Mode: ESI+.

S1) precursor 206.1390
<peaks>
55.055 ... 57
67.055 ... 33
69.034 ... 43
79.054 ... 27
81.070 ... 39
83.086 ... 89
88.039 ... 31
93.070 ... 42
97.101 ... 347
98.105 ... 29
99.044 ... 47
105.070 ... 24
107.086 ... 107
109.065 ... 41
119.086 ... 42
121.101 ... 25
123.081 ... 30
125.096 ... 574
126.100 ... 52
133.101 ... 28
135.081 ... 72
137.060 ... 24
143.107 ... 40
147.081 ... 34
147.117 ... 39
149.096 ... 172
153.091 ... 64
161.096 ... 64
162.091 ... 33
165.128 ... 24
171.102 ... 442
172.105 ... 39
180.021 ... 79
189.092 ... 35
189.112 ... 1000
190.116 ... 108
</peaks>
Likely formula C9H16O4 ([M+NH4]+, ion C9H20NO4+). Elutes at 184 s.
Annotated peaks: 189.112 C9H17O4+ (loss of NH3); 171.102 C9H15O3+ (loss of H2O + NH3); 153.091 C9H13O2+ (loss of 2 H2O + NH3); 143.107 C8H15O2+ (loss of CH5NO2); 135.081 C9H11O+ (loss of H9NO3); 125.096 C8H13O+ (loss of CH7NO3); 109.065 C7H9O+ (loss of C2H11NO3); 107.086 C8H11+ (loss of CH9NO4); 99.044 C5H7O2+; 97.101 C7H13+; 93.070 C7H9+; 83.086 C6H11+; 69.034 C4H5O+; 55.055 C4H7+
Chance of each structure for C9H16O4 [M+NH4]+: Azelaic acid, O=C(O)CCCCCCCC(=O)O, p=0.24; other, p=0.76

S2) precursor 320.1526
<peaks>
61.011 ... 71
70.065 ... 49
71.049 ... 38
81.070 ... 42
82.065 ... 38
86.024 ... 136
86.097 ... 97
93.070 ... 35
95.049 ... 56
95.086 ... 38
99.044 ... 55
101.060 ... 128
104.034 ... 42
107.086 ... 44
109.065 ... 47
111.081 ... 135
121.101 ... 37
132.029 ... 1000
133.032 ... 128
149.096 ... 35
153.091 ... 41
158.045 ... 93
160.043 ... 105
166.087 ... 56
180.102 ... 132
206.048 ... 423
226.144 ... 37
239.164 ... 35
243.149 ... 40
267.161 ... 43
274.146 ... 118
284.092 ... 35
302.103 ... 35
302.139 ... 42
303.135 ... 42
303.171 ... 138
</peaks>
Likely formula C14H25NO5S ([M+H]+, ion C14H26NO5S+). Likely class: Carboxylic acids and derivatives. Elutes at 163 s.
Annotated peaks: 206.048 C7H12NO4S+; 180.102 C10H14NO2+; 166.087 C9H12NO2+; 160.043 C6H10NO2S+; 158.045 C6H8NO4+; 153.091 C9H13O2+; 132.029 C4H6NO4+; 111.081 C7H11O+; 109.065 C7H9O+; 107.086 C8H11+; 104.034 C3H6NO3+; 101.060 C5H9O2+; 99.044 C5H7O2+; 95.049 C6H7O+; 86.097 C5H12N+; 86.024 C3H4NO2+; 81.070 C6H9+; 70.065 C4H8N+; 61.011 C2H5S+
Chance of each structure for C14H25NO5S [M+H]+: CCCCCC(=O)CC(NC(CCSC)C(=O)O)C(=O)O (in silico), p=0.17; other, p=0.83

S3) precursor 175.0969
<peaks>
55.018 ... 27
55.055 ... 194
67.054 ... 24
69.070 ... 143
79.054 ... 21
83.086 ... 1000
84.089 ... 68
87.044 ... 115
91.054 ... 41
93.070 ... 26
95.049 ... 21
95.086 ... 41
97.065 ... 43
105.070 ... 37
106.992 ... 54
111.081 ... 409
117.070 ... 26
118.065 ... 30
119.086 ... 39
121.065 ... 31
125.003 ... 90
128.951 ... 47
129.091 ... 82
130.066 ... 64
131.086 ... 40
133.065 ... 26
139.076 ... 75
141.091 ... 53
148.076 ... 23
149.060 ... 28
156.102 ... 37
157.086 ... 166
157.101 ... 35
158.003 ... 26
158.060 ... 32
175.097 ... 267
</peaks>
Tentative: Suberic acid (C8H14O4, [M+H]+), O=C(O)CCCCCCC(=O)O, or a close isomer. Shorthand FA 8:1;O2. Class: Fatty Acyls. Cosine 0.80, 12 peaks. Elutes at 161 s.
Annotated peaks: 175.097 C8H15O4+ (precursor); 157.086 C8H13O3+ (loss of H2O); 139.076 C8H11O2+ (loss of 2 H2O); 129.091 C7H13O2+ (loss of CH2O2); 121.065 C8H9O+ (loss of 3 H2O); 111.081 C7H11O+ (loss of CH2O2 + H2O); 97.065 C6H9O+ (loss of C2H6O3); 95.086 C7H11+ (loss of CH4O4); 93.070 C7H9+ (loss of CH6O4); 83.086 C6H11+ (loss of C2H4O4); 69.070 C5H9+; 67.054 C5H7+; 55.055 C4H7+; 55.018 C3H3O+

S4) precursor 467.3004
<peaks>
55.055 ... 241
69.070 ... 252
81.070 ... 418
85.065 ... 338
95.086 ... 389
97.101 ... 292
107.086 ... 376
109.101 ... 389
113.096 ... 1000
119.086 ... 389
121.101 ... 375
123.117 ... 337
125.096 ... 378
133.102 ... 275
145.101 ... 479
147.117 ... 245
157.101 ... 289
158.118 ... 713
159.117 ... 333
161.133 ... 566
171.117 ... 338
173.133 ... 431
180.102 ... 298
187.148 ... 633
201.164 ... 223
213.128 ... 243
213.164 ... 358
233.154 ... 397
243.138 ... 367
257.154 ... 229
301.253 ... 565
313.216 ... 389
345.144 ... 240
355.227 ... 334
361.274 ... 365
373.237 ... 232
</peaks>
The ion is C26H43O7+. Elutes at 210 s.
Annotated peaks: 373.237 C23H33O4+ (loss of C3H10O3); 361.274 C23H37O3+; 355.227 C23H31O3+; 301.253 C21H33O+; 243.138 C16H19O2+; 233.154 C15H21O2+; 213.164 C16H21+; 213.128 C15H17O+; 201.164 C15H21+; 187.148 C14H19+; 173.133 C13H17+; 171.117 C13H15+; 161.133 C12H17+; 159.117 C12H15+; 157.101 C12H13+; 147.117 C11H15+; 145.101 C11H13+; 133.102 C10H13+; 125.096 C8H13O+; 123.117 C9H15+; 121.101 C9H13+; 119.086 C9H11+; 113.096 C7H13O+; 109.101 C8H13+; 107.086 C8H11+; 97.101 C7H13+; 95.086 C7H11+; 85.065 C5H9O+; 81.070 C6H9+; 69.070 C5H9+; 55.055 C4H7+

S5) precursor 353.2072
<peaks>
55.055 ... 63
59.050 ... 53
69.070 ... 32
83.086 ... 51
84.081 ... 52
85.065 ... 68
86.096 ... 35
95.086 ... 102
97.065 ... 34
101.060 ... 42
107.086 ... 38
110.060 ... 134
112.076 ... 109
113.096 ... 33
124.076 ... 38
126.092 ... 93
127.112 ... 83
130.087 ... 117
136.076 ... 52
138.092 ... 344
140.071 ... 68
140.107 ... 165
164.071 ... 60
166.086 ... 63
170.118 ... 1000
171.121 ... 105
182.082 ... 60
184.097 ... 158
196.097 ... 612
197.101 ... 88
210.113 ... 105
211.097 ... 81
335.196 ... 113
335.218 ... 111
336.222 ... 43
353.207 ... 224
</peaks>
Likely formula C18H28N2O5 ([M+H]+, ion C18H29N2O5+). Elutes at 185 s.
Annotated peaks: 353.207 C18H29N2O5+ (precursor); 211.097 C11H15O4+; 210.113 C11H16NO3+; 196.097 C10H14NO3+; 184.097 C9H14NO3+; 182.082 C9H12NO3+; 170.118 C9H16NO2+; 166.086 C9H12NO2+; 164.071 C9H10NO2+; 140.107 C8H14NO+; 140.071 C7H10NO2+; 138.092 C8H12NO+; 136.076 C8H10NO+; 130.087 C6H12NO2+; 127.112 C8H15O+; 126.092 C7H12NO+; 112.076 C6H10NO+; 110.060 C6H8NO+; 101.060 C5H9O2+; 95.086 C7H11+; 85.065 C5H9O+; 84.081 C5H10N+; 83.086 C6H11+; 59.050 C3H7O+; 55.055 C4H7+

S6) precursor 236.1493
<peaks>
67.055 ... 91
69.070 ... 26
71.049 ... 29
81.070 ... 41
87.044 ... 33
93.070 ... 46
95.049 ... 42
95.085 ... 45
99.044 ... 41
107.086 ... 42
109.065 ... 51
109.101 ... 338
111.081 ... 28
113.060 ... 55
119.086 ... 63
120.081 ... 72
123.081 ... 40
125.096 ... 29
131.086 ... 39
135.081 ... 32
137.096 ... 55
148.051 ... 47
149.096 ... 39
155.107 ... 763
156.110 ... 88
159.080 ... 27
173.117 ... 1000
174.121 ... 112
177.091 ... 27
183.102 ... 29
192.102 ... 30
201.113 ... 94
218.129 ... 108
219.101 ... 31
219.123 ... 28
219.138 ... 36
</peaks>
Likely formula C10H18O5 ([M+NH4]+, ion C10H22NO5+). Elutes at 169 s.
Annotated peaks: 201.113 C10H17O4+ (loss of H2O + NH3); 173.117 C9H17O3+ (loss of CH5NO2); 155.107 C9H15O2+ (loss of CH7NO3); 137.096 C9H13O+ (loss of CH9NO4); 123.081 C8H11O+; 119.086 C9H11+; 113.060 C6H9O2+; 109.101 C8H13+; 109.065 C7H9O+; 107.086 C8H11+; 99.044 C5H7O2+; 95.085 C7H11+; 95.049 C6H7O+; 93.070 C7H9+; 81.070 C6H9+; 67.055 C5H7+
Chance of each structure for C10H18O5 [M+NH4]+: 2-Hydroxydecanedioic acid, O=C(O)CCCCCCCC(O)C(=O)O, p=0.32; other, p=0.68

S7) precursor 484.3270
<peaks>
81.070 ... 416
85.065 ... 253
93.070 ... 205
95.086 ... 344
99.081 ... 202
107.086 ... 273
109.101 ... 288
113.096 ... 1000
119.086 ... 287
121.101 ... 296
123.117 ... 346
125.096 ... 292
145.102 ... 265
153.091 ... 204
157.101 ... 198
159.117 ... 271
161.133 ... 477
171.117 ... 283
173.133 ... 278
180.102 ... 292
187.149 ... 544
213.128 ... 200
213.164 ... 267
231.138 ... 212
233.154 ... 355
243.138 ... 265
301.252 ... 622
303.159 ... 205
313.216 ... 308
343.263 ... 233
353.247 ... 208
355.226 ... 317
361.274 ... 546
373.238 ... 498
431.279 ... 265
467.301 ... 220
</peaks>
Tentative composition C26H46NO7+. Elutes at 211 s.
Annotated peaks: 467.301 C26H43O7+ (loss of NH3); 431.279 C26H39O5+ (loss of 2 H2O + NH3); 373.238 C23H33O4+; 361.274 C23H37O3+; 355.226 C23H31O3+; 353.247 C24H33O2+; 343.263 C23H35O2+; 301.252 C21H33O+; 243.138 C16H19O2+; 233.154 C15H21O2+; 231.138 C15H19O2+; 213.164 C16H21+; 213.128 C15H17O+; 187.149 C14H19+; 180.102 C10H14NO2+; 173.133 C13H17+; 171.117 C13H15+; 161.133 C12H17+; 159.117 C12H15+; 157.101 C12H13+; 153.091 C9H13O2+; 145.102 C11H13+; 125.096 C8H13O+; 123.117 C9H15+; 121.101 C9H13+; 119.086 C9H11+; 113.096 C7H13O+; 109.101 C8H13+; 107.086 C8H11+; 99.081 C6H11O+; 95.086 C7H11+; 93.070 C7H9+; 85.065 C5H9O+; 81.070 C6H9+

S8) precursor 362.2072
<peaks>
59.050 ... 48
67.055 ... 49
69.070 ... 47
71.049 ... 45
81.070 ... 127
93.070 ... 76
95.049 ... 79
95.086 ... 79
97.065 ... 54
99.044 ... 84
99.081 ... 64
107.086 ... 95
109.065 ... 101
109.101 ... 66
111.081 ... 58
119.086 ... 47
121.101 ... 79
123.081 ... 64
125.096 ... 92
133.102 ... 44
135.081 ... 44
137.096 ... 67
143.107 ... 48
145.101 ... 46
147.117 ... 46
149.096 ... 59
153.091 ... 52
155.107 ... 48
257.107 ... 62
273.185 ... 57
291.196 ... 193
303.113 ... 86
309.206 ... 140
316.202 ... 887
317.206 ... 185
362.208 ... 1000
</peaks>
The ion is C19H28N3O4+. This ion alone may not settle the call. Elutes at 197 s.
Annotated peaks: 362.208 C19H28N3O4+ (precursor); 316.202 C18H26N3O2+ (loss of CH2O2); 291.196 C18H27O3+ (loss of CHN3O); 273.185 C18H25O2+ (loss of CH3N3O2); 155.107 C9H15O2+; 153.091 C9H13O2+; 149.096 C10H13O+; 147.117 C11H15+; 145.101 C11H13+; 143.107 C8H15O2+; 137.096 C9H13O+; 135.081 C9H11O+; 133.102 C10H13+; 125.096 C8H13O+; 123.081 C8H11O+; 121.101 C9H13+; 119.086 C9H11+; 111.081 C7H11O+; 109.101 C8H13+; 109.065 C7H9O+; 107.086 C8H11+; 99.081 C6H11O+; 99.044 C5H7O2+; 97.065 C6H9O+; 95.086 C7H11+; 95.049 C6H7O+; 93.070 C7H9+; 81.070 C6H9+; 71.049 C4H7O+; 69.070 C5H9+; 67.055 C5H7+; 59.050 C3H7O+

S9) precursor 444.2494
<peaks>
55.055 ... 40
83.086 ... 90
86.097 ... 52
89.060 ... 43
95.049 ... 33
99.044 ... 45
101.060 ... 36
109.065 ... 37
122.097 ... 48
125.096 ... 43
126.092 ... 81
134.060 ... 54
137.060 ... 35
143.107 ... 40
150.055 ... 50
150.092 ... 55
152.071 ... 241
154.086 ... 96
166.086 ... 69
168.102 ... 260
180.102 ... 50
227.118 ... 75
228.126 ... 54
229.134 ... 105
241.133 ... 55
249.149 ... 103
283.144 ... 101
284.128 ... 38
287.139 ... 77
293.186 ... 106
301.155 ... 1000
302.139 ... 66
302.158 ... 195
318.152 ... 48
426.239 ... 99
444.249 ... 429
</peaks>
Likely formula C24H33N3O5 ([M+H]+, ion C24H34N3O5+). Likely class: Tetrapyrroles and derivatives. Elutes at 185 s.
Annotated peaks: 444.249 C24H34N3O5+ (precursor); 426.239 C24H32N3O4+ (loss of H2O); 302.139 C17H20NO4+; 301.155 C17H21N2O3+; 293.186 C16H25N2O3+; 287.139 C16H19N2O3+; 283.144 C17H19N2O2+; 249.149 C15H21O3+; 229.134 C14H17N2O+; 227.118 C14H15N2O+; 180.102 C10H14NO2+; 168.102 C9H14NO2+; 166.086 C9H12NO2+; 154.086 C8H12NO2+; 152.071 C8H10NO2+; 150.092 C9H12NO+; 150.055 C8H8NO2+; 143.107 C8H15O2+; 134.060 C8H8NO+; 126.092 C7H12NO+; 125.096 C8H13O+; 122.097 C8H12N+; 99.044 C5H7O2+; 86.097 C5H12N+; 83.086 C6H11+; 55.055 C4H7+

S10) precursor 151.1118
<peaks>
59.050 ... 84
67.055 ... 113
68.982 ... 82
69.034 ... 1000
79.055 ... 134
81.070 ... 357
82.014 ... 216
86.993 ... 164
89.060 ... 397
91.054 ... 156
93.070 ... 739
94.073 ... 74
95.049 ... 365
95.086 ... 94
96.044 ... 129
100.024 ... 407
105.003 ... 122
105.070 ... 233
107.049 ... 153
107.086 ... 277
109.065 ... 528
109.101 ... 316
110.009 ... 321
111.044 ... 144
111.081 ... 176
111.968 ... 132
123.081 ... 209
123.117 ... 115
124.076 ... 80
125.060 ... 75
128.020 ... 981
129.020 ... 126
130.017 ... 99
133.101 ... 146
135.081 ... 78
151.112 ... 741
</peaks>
The ion is C10H15O+. Elutes at 170 s.
Annotated peaks: 151.112 C10H15O+ (precursor); 135.081 C9H11O+ (loss of CH4); 133.101 C10H13+ (loss of H2O); 123.117 C9H15+ (loss of CO); 123.081 C8H11O+ (loss of C2H4); 111.081 C7H11O+ (loss of C3H4); 109.101 C8H13+ (loss of C2H2O); 109.065 C7H9O+ (loss of C3H6); 107.086 C8H11+ (loss of C2H4O); 107.049 C7H7O+ (loss of C3H8); 105.070 C8H9+ (loss of C2H6O); 95.086 C7H11+ (loss of C3H4O); 95.049 C6H7O+ (loss of C4H8); 93.070 C7H9+ (loss of C3H6O); 91.054 C7H7+ (loss of C3H8O); 81.070 C6H9+ (loss of C4H6O); 79.055 C6H7+ (loss of C4H8O); 69.034 C4H5O+ (loss of C6H10); 67.055 C5H7+ (loss of C5H8O); 59.050 C3H7O+ (loss of C7H8)

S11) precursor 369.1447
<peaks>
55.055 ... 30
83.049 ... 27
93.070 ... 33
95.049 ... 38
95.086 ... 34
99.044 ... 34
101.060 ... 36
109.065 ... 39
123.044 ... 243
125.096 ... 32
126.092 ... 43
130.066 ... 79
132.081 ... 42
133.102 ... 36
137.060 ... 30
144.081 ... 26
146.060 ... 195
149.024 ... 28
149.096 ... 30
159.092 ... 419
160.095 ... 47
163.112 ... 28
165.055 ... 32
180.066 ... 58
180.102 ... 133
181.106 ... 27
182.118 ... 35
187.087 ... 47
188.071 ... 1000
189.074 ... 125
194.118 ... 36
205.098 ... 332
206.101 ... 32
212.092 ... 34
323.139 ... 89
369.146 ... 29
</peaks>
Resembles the [M+H]+ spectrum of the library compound (O=C(CCc1ccccc1)NC(Cc1c[nH]c2ccccc12)C(=O)O, m/z 337.1547); the precursor differs by +O2. Ion C20H21N2O5+, neutral C20H20N2O5. The link is tentative. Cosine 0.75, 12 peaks. Elutes at 197 s.
Annotated peaks: 369.146 C20H21N2O5+ (precursor); 323.139 C19H19N2O3+ (loss of CH2O2); 205.098 C11H13N2O2+; 188.071 C11H10NO2+; 187.087 C11H11N2O+; 165.055 C9H9O3+; 159.092 C10H11N2+; 146.060 C9H8NO+; 144.081 C10H10N+; 137.060 C8H9O2+; 132.081 C9H10N+; 130.066 C9H8N+; 123.044 C7H7O2+

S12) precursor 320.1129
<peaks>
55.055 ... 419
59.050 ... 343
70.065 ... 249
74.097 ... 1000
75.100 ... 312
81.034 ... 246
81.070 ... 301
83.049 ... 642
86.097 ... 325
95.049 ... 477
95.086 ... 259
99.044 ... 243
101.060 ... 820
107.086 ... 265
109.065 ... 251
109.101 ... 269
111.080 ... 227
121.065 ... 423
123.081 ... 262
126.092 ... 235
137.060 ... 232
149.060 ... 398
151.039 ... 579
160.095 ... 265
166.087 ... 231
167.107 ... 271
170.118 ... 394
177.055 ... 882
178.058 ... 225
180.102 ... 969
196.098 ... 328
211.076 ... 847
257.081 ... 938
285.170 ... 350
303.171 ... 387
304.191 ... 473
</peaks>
Tentative composition C16H18NO6+. Elutes at 171 s.
Annotated peaks: 257.081 C15H13O4+ (loss of CH5NO2); 211.076 C14H11O2+; 196.098 C10H14NO3+; 180.102 C10H14NO2+; 177.055 C10H9O3+; 167.107 C10H15O2+; 166.087 C9H12NO2+; 151.039 C8H7O3+; 149.060 C9H9O2+; 137.060 C8H9O2+; 123.081 C8H11O+; 121.065 C8H9O+; 111.080 C7H11O+; 109.101 C8H13+; 109.065 C7H9O+; 107.086 C8H11+; 101.060 C5H9O2+; 99.044 C5H7O2+; 95.086 C7H11+; 95.049 C6H7O+; 83.049 C5H7O+; 81.070 C6H9+; 81.034 C5H5O+; 59.050 C3H7O+; 55.055 C4H7+

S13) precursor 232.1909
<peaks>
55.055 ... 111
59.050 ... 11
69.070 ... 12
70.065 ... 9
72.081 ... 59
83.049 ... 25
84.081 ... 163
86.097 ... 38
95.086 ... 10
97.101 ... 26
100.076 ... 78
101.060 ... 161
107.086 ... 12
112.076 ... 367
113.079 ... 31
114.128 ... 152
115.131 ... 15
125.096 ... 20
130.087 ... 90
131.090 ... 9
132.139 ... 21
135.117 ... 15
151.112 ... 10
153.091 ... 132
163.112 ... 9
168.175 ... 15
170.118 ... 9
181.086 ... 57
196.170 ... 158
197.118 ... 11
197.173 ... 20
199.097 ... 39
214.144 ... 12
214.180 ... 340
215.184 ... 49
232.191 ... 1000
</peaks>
Likely formula C12H25NO3 ([M+H]+, ion C12H26NO3+). Elutes at 154 s.
Annotated peaks: 232.191 C12H26NO3+ (precursor); 214.180 C12H24NO2+ (loss of H2O); 196.170 C12H22NO+ (loss of 2 H2O); 168.175 C11H22N+ (loss of CH2O2 + H2O); 132.139 C7H18NO+; 130.087 C6H12NO2+; 125.096 C8H13O+; 114.128 C7H16N+; 112.076 C6H10NO+; 101.060 C5H9O2+; 100.076 C5H10NO+; 97.101 C7H13+; 86.097 C5H12N+; 84.081 C5H10N+; 83.049 C5H7O+; 72.081 C4H10N+; 55.055 C4H7+

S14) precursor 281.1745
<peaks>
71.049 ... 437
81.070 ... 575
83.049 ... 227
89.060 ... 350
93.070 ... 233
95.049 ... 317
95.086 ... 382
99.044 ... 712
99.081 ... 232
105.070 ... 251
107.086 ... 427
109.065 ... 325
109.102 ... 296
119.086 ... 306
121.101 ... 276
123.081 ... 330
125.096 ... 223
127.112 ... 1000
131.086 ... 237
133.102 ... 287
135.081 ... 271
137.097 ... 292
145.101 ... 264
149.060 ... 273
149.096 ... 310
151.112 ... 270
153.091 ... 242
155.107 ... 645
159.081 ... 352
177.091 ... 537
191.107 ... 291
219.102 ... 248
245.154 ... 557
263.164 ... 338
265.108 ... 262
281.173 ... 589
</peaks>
Not annotated. Elutes at 216 s.

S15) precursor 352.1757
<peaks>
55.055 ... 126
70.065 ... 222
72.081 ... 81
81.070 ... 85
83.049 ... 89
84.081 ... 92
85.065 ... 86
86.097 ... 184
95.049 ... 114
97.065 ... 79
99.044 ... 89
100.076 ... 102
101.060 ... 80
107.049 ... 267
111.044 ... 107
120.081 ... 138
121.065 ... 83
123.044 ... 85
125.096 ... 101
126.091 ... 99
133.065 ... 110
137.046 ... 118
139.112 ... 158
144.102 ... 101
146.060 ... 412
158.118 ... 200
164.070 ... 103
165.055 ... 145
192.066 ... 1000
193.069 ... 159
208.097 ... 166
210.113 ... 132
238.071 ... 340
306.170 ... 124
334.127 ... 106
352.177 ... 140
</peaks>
Likely formula C18H25NO6 ([M+H]+, ion C18H26NO6+). Likely class: Carboxylic acids and derivatives. Elutes at 164 s.
Annotated peaks: 352.177 C18H26NO6+ (precursor); 306.170 C17H24NO4+ (loss of CH2O2); 238.071 C11H12NO5+; 210.113 C11H16NO3+; 208.097 C11H14NO3+; 192.066 C10H10NO3+; 165.055 C9H9O3+; 164.070 C9H10NO2+; 158.118 C8H16NO2+; 146.060 C9H8NO+; 144.102 C7H14NO2+; 139.112 C9H15O+; 133.065 C9H9O+; 126.091 C7H12NO+; 125.096 C8H13O+; 123.044 C7H7O2+; 121.065 C8H9O+; 120.081 C8H10N+; 111.044 C6H7O2+; 107.049 C7H7O+; 101.060 C5H9O2+; 100.076 C5H10NO+; 99.044 C5H7O2+; 97.065 C6H9O+; 95.049 C6H7O+; 86.097 C5H12N+; 85.065 C5H9O+; 84.081 C5H10N+; 83.049 C5H7O+; 81.070 C6H9+; 72.081 C4H10N+; 70.065 C4H8N+; 55.055 C4H7+

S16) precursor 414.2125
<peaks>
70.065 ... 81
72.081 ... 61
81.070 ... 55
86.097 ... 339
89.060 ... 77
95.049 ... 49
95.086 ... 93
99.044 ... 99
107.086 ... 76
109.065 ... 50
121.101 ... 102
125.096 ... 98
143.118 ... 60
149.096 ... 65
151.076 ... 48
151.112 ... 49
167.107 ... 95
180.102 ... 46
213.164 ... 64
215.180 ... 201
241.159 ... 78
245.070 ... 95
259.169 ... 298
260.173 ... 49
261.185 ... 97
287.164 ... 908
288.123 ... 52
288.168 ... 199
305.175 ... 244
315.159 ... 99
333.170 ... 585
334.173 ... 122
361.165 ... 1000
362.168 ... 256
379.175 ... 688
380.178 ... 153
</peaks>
The ion is C20H32NO8+. Elutes at 181 s.
Annotated peaks: 379.175 C20H27O7+ (loss of H2O + NH3); 361.165 C20H25O6+ (loss of 2 H2O + NH3); 333.170 C19H25O5+ (loss of CH7NO3); 315.159 C19H23O4+ (loss of CH9NO4); 305.175 C18H25O4+; 287.164 C18H23O3+; 261.185 C17H25O2+; 259.169 C17H23O2+; 241.159 C17H21O+; 215.180 C16H23+; 213.164 C16H21+; 180.102 C10H14NO2+; 167.107 C10H15O2+; 151.112 C10H15O+; 151.076 C9H11O2+; 149.096 C10H13O+; 125.096 C8H13O+; 121.101 C9H13+; 109.065 C7H9O+; 107.086 C8H11+; 99.044 C5H7O2+; 95.086 C7H11+; 95.049 C6H7O+; 89.060 C4H9O2+; 81.070 C6H9+

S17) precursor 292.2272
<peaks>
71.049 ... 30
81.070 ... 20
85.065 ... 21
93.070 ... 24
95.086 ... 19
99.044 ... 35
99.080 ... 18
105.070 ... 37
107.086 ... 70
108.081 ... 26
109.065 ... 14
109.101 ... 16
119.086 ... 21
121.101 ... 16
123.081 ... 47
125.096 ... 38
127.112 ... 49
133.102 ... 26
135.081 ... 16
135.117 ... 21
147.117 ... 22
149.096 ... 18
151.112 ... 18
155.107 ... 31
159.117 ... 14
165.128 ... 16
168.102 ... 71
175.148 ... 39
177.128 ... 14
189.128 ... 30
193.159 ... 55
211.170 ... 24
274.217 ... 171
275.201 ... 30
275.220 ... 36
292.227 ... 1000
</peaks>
Likely formula C18H29NO2 ([M+H]+, ion C18H30NO2+). Elutes at 211 s.
Annotated peaks: 292.227 C18H30NO2+ (precursor); 275.201 C18H27O2+ (loss of NH3); 274.217 C18H28NO+ (loss of H2O); 211.170 C13H23O2+ (loss of C5H7N); 193.159 C13H21O+ (loss of C5H9NO); 189.128 C13H17O+; 177.128 C12H17O+; 175.148 C13H19+; 168.102 C9H14NO2+; 165.128 C11H17O+; 159.117 C12H15+; 155.107 C9H15O2+; 151.112 C10H15O+; 149.096 C10H13O+; 147.117 C11H15+; 135.117 C10H15+; 135.081 C9H11O+; 133.102 C10H13+; 127.112 C8H15O+; 125.096 C8H13O+; 123.081 C8H11O+; 121.101 C9H13+; 119.086 C9H11+; 109.101 C8H13+; 109.065 C7H9O+; 108.081 C7H10N+; 107.086 C8H11+; 105.070 C8H9+; 99.080 C6H11O+; 99.044 C5H7O2+; 95.086 C7H11+; 93.070 C7H9+; 85.065 C5H9O+; 81.070 C6H9+; 71.049 C4H7O+

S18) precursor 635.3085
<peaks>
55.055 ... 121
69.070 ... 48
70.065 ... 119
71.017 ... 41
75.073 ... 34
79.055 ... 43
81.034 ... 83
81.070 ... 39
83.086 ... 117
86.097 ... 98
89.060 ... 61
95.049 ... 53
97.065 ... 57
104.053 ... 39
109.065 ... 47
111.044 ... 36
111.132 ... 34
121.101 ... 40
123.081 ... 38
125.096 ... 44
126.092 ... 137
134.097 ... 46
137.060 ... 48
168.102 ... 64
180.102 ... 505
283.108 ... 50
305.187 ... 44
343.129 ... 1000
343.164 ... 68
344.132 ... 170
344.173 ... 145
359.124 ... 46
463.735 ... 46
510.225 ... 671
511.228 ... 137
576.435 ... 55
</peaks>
Likely formula C34H42N4O8 ([M+H]+, ion C34H43N4O8+). Likely class: Tetrapyrroles and derivatives. Elutes at 201 s.
Annotated peaks: 359.124 C18H19N2O6+; 344.173 C19H24N2O4+•; 343.129 C18H19N2O5+; 305.187 C17H25N2O3+; 283.108 C16H15N2O3+; 180.102 C10H14NO2+; 168.102 C9H14NO2+; 137.060 C8H9O2+; 134.097 C9H12N+; 126.092 C7H12NO+; 125.096 C8H13O+; 121.101 C9H13+; 109.065 C7H9O+; 97.065 C6H9O+; 95.049 C6H7O+; 86.097 C5H12N+; 83.086 C6H11+; 81.034 C5H5O+; 79.055 C6H7+; 70.065 C4H8N+; 69.070 C5H9+; 55.055 C4H7+

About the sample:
Species: Homo sapiens
Acquired on: Q Exactive
Study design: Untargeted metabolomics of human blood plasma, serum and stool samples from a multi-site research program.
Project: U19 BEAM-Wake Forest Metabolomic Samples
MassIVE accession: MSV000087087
